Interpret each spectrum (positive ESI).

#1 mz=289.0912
81.0326 11 C5H5O+
85.0284 8 C4H5O2+
97.0279 13 C5H5O2+
99.0426 14 C5H7O2+
109.0272 57 C6H5O2+
111.0428 5 C6H7O2+
123.0439 3
127.0379 100 C6H7O3+
128.0421 6
145.0460 3
151.0371 5 C8H7O3+
169.0492 3
Interpretation: Composition C12H17O8+; not identified further. RT 20 s.

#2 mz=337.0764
85.0280 10 C4H5O2+
97.0273 56 C5H5O2+
99.0434 8 C5H7O2+
109.0272 21 C6H5O2+
111.0066 43 C5H3O3+
127.0380 41 C6H7O3+
129.0168 100 C5H5O4+
130.0190 5
139.0012 79
140.0036 6
145.0476 7 C6H9O4+
147.0277 10 C5H7O5+
157.0117 18 C6H5O5+
175.0228 7 C6H7O6+
Interpretation: Composition C12H17O11+; not identified further. RT 22 s.

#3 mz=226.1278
69.0329 12 C4H5O+
85.0275 93 C4H5O2+
97.0270 34 C5H5O2+
99.0423 15 C5H7O2+
101.0221 21 C4H5O3+
109.0270 9 C6H5O2+
111.0070 5 C5H3O3+
115.0375 19 C5H7O3+
127.0376 100 C6H7O3+ loss of C2H13NO3
128.0403 6
139.0021 11
143.0319 8
145.0482 40 C6H9O4+ loss of C2H11NO2
163.0594 10 C6H11O5+ loss of C2H9NO
Interpretation: Likely formula C8H16O6 ([M+NH4]+, ion C8H20NO6+). Likely class: Organooxygen compounds. RT 27 s.
Chance of each structure for C8H16O6 [M+NH4]+: Eleutheroside C, CCOC1OC(CO)C(O)C(O)C1O 0.45; Ethyl beta-d-galactofuranoside, CCOC1OC(C(O)CO)C(O)C1O 0.13; other 0.42

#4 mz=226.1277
69.0322 9 C4H5O+
85.0274 98 C4H5O2+
97.0272 26 C5H5O2+
99.0426 19 C5H7O2+
101.0224 21 C4H5O3+
109.0272 6 C6H5O2+
111.0066 12 C5H3O3+
115.0370 15 C5H7O3+
127.0374 100 C6H7O3+ loss of C2H13NO3
128.0416 6
139.0013 14
143.0322 13
145.0488 44 C6H9O4+ loss of C2H11NO2
163.0588 6 C6H11O5+ loss of C2H9NO
Interpretation: Likely formula C8H16O6 ([M+NH4]+, ion C8H20NO6+). Likely class: Organooxygen compounds. RT 28 s.
Chance of each structure for C8H16O6 [M+NH4]+: Eleutheroside C, CCOC1OC(CO)C(O)C(O)C1O 0.45; Ethyl beta-d-galactofuranoside, CCOC1OC(C(O)CO)C(O)C1O 0.13; other 0.42

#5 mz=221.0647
68.9971 16 C3HO2+
111.0066 83 C5H3O3+
112.0076 5
115.0025 7
115.0375 8 C5H7O3+
116.9851 5
129.0150 24
133.0487 12 C5H9O4+ loss of C3H4O3
139.0012 100
140.0048 11
157.0137 6
157.0490 11 C7H9O4+ loss of CH2O2 + H2O
Interpretation: Likely formula C8H12O7 ([M+H]+, ion C8H13O7+). Likely class: Carboxylic acids and derivatives. RT 50 s.
Chance of each structure for C8H12O7 [M+H]+: 2-(2-ethoxy-2-oxoethyl)-2-hydroxybutanedioic acid, CCOC(=O)CC(O)(CC(=O)O)C(=O)O 0.40; Citronensauredimethylester, COC(=O)CC(O)(CC(=O)OC)C(=O)O 0.04; 3-ethoxycarbonyl-3-hydroxypentanedioic acid, CCOC(=O)C(O)(CC(=O)O)CC(=O)O 0.03; other 0.53

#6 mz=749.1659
306.0773 6
458.0725 8 C19H24NO6S3+
459.0826 3
498.1921 4
579.1629 4
749.1647 100 precursor
Interpretation: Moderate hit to Acid Blue 9, O=S(=O)([O-])c1ccccc1C(=C1C=CC(=[N+](CC)Cc2cccc(S(=O)(=O)O)c2)C=C1)c1ccc(N(CC)Cc2cccc(S(=O)(=O)O)c2)cc1; C37H36N2O9S3 as [M+H]+. The formula is firmer than the structure. RT 264 s.

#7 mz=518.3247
86.0964 4 C5H12N+
104.1055 13 C5H14NO+
124.9973 6
184.0718 100 C5H15NO4P+
185.0747 11
335.2617 4
518.3241 17 precursor
Interpretation: Lipid: LPC 18:3 (C26H48NO7P, [M+H]+). RT 390 s.

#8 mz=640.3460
137.1319 6 C10H17+
188.0908 5 C8H14NO4+
220.0371 11
263.2314 6
337.2742 100 C24H35N+•
338.2770 22
556.2938 4
Interpretation: Likely formula C29H54NO12P ([M+H]+, ion C29H55NO12P+). Likely class: Glycerophospholipids. RT 394 s.
Chance of each structure for C29H54NO12P [M+H]+: CCCCCC=CCC=CCCCCCCCC(=O)OC(CO)COP(=O)(O)OCCNCC1(O)OCC(O)C(O)C1O 0.19; CCCCCC=CCC=CCCCCCCCC(=O)OCC(O)COP(=O)(O)OCCNCC1(O)OCC(O)C(O)C1O 0.18; other 0.63

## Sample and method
Source given for the study: food metagenome
Mass spectrometer: maXis
Preparation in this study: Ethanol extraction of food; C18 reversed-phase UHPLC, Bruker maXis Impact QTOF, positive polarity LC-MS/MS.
Study design: Untargeted LC-MS/MS metabolomics of commercial candy and confectionery products from the Global FoodOmics project. Each food item is extracted with ethanol and compared across product types; blanks and a standard mix are included.
Extract: ethanol
Method: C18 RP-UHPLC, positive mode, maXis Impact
Material: Gumdrops
Study: GFOP - Food - Plate23 candy complex
Repository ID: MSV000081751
